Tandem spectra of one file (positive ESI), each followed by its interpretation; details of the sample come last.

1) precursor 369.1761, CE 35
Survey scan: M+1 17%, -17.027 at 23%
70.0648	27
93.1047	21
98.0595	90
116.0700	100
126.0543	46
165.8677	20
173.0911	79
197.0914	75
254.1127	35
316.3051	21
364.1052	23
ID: Likely formula C16H24N4O6 ([M+H]+, ion C16H25N4O6+). Eluted at 441 s.
Possible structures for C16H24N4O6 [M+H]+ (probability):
  CC(NC(=O)C1CCCN1C=O)C(=O)NCC(=O)N1CCCC1C(=O)O (in silico) (22%)
  other (78%)

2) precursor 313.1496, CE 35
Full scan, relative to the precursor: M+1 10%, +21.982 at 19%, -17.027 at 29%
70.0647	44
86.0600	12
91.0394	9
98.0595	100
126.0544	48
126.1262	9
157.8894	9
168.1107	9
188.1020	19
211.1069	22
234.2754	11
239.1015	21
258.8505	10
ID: Likely formula C13H20N4O5 ([M+H]+, ion C13H21N4O5+). Likely class: Carboxylic acids and derivatives. Eluted at 442 s.
Possible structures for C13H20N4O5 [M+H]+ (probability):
  NC(=O)CNC(=O)C1CC(O)CN1C(=O)C1CCCN1C=O (in silico) (20%)
  other (80%)

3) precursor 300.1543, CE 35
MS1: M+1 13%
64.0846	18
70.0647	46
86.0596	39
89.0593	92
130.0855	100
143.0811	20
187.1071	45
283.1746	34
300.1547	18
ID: Likely formula C13H21N3O5 ([M+H]+, ion C13H22N3O5+). Eluted at 444 s.
Possible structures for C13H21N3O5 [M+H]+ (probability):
  COC(=O)C1CCCN1C(=O)CNC(=O)C1CC(O)CN1 (in silico) (19%)
  other (81%)

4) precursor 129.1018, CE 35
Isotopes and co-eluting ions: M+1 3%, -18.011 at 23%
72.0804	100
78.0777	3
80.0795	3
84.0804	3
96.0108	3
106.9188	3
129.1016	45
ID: Ion formula C6H13N2O+; adduct and structure open. Eluted at 444 s.
Possible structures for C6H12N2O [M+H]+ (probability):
  2-amino-1-pyrrolidin-1-ylethanone, NCC(=O)N1CCCC1 (14%)
  other (86%)

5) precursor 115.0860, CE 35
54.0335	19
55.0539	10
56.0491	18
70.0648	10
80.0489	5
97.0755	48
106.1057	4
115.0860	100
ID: Ion formula C5H11N2O+; adduct and structure open. Eluted at 444 s.

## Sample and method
Species: Homo sapiens
Mass spectrometer: Obitrap ID-X Tribrid
Study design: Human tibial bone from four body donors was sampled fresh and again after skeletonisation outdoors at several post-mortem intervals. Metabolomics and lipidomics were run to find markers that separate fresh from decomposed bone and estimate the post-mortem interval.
Time: 790 days post-mortem
Material: tibial bone
Clinical group: deceased body donor
Decomposition stage: Skeletonised
Method: HILIC, positive ESI, metabolomics
Data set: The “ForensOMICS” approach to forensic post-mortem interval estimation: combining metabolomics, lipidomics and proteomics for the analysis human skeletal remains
